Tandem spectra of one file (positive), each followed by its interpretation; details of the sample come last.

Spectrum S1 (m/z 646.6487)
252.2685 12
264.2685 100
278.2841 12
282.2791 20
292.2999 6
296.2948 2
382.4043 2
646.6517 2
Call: Lipid: Cer 18:1;O2/25:0 (C43H85NO3, [M+H-H2O]+). Double-bond positions are not determined. Retention time: 25.6 min.

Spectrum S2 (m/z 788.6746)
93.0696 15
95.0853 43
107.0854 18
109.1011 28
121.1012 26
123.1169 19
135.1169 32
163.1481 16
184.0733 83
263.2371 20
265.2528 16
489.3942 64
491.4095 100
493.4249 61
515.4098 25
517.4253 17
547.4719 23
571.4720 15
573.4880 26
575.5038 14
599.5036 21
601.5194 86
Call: Assigned ions: 601.5194 C39H69O4+, 493.4249 C31H57O4+, 491.4095 C31H55O4+, 489.3942 C31H53O4+. Lipid: TG 46:4 (C49H86O6, [M+NH4]+). Sum composition; the individual chains are not resolved. Retention time: 25.7 min.

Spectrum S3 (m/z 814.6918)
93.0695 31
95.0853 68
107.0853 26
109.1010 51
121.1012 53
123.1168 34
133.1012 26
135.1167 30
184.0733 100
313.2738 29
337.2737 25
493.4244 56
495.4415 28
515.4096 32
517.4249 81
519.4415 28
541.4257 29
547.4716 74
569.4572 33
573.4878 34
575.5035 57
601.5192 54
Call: Peaks explained: 547.4716 C35H63O4+, 517.4249 C33H57O4+. triacylglycerol; TG 48:5; C51H88O6; [M+NH4]+. Retention time: 25.9 min.

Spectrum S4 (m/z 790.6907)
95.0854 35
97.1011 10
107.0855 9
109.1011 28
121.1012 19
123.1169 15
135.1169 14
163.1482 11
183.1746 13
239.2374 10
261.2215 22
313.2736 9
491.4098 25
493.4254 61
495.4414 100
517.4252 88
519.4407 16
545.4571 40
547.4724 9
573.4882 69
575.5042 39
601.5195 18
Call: Fragment formulas: 573.4882 C37H65O4+, 517.4252 C33H57O4+, 495.4414 C31H59O4+. Lipid: TG 46:3 (C49H88O6, [M+NH4]+). Retention time: 26.1 min.

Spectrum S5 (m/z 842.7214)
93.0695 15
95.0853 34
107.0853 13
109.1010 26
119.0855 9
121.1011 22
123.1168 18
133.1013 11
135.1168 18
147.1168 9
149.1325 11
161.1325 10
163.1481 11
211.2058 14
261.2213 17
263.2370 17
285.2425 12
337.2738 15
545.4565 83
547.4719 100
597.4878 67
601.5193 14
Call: Peaks explained: 597.4878 C39H65O4+, 547.4719 C35H63O4+, 545.4565 C35H61O4+. [M+NH4]+ of TG 50:5, C53H92O6 (rule-based lipid annotation). Retention time: 26.3 min.

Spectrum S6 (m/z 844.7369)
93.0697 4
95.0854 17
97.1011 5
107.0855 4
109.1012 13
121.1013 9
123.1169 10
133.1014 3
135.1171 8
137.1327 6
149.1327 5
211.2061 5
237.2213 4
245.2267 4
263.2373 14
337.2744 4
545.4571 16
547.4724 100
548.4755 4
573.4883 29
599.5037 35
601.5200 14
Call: Fragments: 599.5037 C39H67O4+, 547.4724 C35H63O4+. Level 3: TG 50:4 | C53H94O6 | [M+NH4]+. Only the total of carbons and double bonds is known. Retention time: 26.6 min.

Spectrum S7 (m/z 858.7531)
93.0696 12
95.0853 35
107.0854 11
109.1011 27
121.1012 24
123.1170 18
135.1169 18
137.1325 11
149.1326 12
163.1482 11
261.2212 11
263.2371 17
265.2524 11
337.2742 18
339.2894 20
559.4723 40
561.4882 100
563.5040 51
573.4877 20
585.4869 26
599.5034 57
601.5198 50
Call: Fragment formulas: 599.5034 C39H67O4+, 563.5040 C36H67O4+, 561.4882 C36H65O4+. Level 3: TG 51:4 | C54H96O6 | [M+NH4]+. Sum composition; the individual chains are not resolved. Retention time: 27.1 min.

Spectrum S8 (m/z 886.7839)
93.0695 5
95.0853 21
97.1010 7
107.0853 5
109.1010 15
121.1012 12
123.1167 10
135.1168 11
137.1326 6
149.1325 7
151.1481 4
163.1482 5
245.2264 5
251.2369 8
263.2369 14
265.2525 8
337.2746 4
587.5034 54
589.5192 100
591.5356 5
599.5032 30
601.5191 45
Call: Fragment formulas: 601.5191 C39H69O4+, 599.5032 C39H67O4+, 589.5192 C38H69O4+, 587.5034 C38H67O4+. [M+NH4]+ of TG 53:4, C56H100O6 (rule-based lipid annotation). Sum composition; the individual chains are not resolved. Retention time: 27.4 min.

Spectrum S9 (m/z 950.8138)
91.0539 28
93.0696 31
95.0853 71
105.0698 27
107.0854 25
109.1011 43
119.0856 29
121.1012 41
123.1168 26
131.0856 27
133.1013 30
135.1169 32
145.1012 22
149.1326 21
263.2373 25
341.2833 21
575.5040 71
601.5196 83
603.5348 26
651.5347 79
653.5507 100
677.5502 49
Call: Main product ions: 653.5507 C43H73O4+, 651.5347 C43H71O4+, 601.5196 C39H69O4+. Lipid: TG 58:7 (C61H104O6, [M+NH4]+). Only the total of carbons and double bonds is known. Retention time: 27.5 min.

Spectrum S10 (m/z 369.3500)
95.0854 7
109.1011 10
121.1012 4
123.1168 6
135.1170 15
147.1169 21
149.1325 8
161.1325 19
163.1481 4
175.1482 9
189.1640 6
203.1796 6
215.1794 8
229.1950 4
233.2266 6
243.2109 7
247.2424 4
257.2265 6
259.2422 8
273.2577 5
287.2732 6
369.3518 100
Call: Fragment formulas: 161.1325 C12H17+, 147.1169 C11H15+, 135.1170 C10H15+, 109.1011 C8H13+. Ion formula C27H45+; adduct and structure open. Class: Steroids and steroid derivatives. Retention time: 27.5 min.

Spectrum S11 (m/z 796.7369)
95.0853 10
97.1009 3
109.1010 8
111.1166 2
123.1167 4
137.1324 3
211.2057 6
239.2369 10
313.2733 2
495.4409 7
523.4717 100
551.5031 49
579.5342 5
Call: Peaks explained: 551.5031 C35H67O4+, 523.4717 C33H63O4+, 495.4409 C31H59O4+, 239.2369 C16H31O+, 109.1010 C8H13+, 95.0853 C7H11+. Level 3: TG 46:0 | C49H94O6 | [M+NH4]+. Retention time: 27.6 min.

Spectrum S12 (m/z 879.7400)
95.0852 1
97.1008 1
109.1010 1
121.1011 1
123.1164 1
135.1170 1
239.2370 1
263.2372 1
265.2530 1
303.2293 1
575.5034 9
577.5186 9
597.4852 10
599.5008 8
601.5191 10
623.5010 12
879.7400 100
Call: Fragments: 623.5010 C39H68NaO4+, 601.5191 C39H69O4+, 575.5034 C37H67O4+, 265.2530 C18H33O+, 109.1010 C8H13+, 95.0852 C7H11+. Likely formula C55H100O6 ([M+Na]+, ion C55H100NaO6+). Class: Glycerolipids. Retention time: 27.7 min.

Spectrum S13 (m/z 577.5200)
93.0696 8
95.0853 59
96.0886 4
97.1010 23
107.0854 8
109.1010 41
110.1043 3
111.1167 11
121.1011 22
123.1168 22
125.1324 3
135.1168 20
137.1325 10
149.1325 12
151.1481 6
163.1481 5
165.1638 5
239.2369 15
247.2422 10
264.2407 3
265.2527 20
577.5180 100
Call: Peaks explained: 135.1168 C10H15+, 123.1168 C9H15+, 121.1011 C9H13+, 109.1010 C8H13+, 97.1010 C7H13+, 95.0853 C7H11+. Ion formula C37H69O4+; adduct and structure open. Class: Glycerolipids. Retention time: 27.7 min.

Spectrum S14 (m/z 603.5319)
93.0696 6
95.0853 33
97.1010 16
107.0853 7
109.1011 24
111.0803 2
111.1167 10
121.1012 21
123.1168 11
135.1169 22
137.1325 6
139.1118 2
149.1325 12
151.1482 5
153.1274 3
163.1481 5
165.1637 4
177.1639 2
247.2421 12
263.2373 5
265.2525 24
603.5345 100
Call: Fragment formulas: 265.2525 C18H33O+, 135.1169 C10H15+, 109.1011 C8H13+, 95.0853 C7H11+. Ion formula C39H71O4+; adduct and structure open. Class: Glycerolipids. Retention time: 28.1 min.

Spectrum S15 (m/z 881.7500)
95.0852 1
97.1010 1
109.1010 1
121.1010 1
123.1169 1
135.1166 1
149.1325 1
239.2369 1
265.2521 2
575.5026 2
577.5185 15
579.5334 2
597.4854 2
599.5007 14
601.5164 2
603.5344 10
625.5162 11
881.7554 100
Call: Peaks explained: 625.5162 C39H70NaO4+, 597.4854 C37H66NaO4+, 265.2521 C18H33O+, 239.2369 C16H31O+, 109.1010 C8H13+, 95.0852 C7H11+. Likely formula C55H102O6 ([M+Na]+, ion C55H102NaO6+). Class: Glycerolipids. Retention time: 28.1 min.

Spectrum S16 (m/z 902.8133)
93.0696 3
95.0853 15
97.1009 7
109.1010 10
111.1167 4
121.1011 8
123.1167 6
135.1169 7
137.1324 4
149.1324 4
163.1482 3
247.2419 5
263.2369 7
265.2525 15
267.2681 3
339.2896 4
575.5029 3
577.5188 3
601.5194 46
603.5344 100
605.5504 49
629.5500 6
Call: Fragments: 605.5504 C39H73O4+, 603.5344 C39H71O4+. [M+NH4]+ of TG 54:3, C57H104O6 (rule-based lipid annotation). Sum composition; the individual chains are not resolved. Retention time: 28.1 min.

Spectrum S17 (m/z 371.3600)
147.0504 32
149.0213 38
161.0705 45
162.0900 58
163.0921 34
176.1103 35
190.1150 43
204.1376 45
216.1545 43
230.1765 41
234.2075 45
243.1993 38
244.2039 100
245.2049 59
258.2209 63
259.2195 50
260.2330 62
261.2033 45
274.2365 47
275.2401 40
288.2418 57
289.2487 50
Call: Not annotated. Retention time: 28.3 min.

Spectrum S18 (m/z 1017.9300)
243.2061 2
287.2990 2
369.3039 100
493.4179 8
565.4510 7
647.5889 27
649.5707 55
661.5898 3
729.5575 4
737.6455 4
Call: Not annotated. Retention time: 28.4 min.

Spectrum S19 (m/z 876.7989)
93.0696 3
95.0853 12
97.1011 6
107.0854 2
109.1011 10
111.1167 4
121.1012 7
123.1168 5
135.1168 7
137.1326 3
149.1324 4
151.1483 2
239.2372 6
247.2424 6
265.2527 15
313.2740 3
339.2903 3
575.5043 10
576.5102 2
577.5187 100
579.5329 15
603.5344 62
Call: Assigned ions: 603.5344 C39H71O4+, 579.5329 C37H71O4+, 577.5187 C37H69O4+, 265.2527 C18H33O+. Lipid: TG 52:2 (C55H102O6, [M+NH4]+). Only the total of carbons and double bonds is known. Retention time: 28.4 min.

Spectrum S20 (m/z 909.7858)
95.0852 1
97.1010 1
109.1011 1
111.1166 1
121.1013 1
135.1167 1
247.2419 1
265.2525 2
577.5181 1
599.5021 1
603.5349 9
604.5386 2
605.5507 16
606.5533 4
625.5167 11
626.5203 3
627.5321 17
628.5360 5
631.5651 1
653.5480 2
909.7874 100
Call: Fragments: 625.5167 C39H70NaO4+, 605.5507 C39H73O4+. Likely formula C57H106O6 ([M+Na]+, ion C57H106NaO6+). Class: Glycerolipids. Retention time: 28.6 min.

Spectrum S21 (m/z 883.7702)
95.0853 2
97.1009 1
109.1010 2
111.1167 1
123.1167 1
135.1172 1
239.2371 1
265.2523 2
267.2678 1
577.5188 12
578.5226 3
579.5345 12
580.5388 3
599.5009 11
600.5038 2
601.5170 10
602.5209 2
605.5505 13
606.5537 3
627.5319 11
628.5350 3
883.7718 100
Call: Fragment formulas: 605.5505 C39H73O4+, 577.5188 C37H69O4+. Likely formula C55H104O6 ([M+Na]+, ion C55H104NaO6+). Class: Glycerolipids. Retention time: 28.6 min.

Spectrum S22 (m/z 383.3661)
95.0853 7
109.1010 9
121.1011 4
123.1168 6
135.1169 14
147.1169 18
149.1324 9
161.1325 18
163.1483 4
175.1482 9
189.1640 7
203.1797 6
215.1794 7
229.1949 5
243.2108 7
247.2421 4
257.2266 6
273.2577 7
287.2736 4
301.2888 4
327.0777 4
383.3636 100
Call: Not annotated. Retention time: 28.6 min.

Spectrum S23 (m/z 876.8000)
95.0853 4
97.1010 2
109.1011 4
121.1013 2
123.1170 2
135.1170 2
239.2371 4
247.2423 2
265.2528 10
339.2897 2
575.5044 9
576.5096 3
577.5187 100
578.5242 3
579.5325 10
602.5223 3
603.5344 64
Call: Fragments: 603.5344 C39H71O4+, 579.5325 C37H71O4+, 577.5187 C37H69O4+, 575.5044 C37H67O4+, 265.2528 C18H33O+, 95.0853 C7H11+. triacylglycerol; TG 52:2; C55H102O6; [M+NH4]+. Sum composition; the individual chains are not resolved. Retention time: 28.8 min.

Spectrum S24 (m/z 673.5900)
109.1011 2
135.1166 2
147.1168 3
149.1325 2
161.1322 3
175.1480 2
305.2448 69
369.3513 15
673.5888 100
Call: Fragment formulas: 369.3513 C27H45+, 305.2448 C18H34NaO2+, 161.1322 C12H17+. Likely formula C45H78O2 ([M+Na]+, ion C45H78NaO2+). Class: Steroids and steroid derivatives. Retention time: 29.0 min.

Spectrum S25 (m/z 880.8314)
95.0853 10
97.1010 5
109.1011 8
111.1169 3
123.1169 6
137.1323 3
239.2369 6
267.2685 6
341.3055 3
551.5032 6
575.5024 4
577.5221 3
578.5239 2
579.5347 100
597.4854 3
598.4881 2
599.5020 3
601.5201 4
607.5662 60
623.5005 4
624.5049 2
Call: triacylglycerol; TG 52:0; C55H106O6; [M+NH4]+. Only the total of carbons and double bonds is known. Retention time: 29.3 min.

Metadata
Source: Homo sapiens
Instrument: LTQ Velos ETD
Material: blood plasma
Clinical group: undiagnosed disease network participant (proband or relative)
Method: LC-MS/MS lipidomics positive mode
Data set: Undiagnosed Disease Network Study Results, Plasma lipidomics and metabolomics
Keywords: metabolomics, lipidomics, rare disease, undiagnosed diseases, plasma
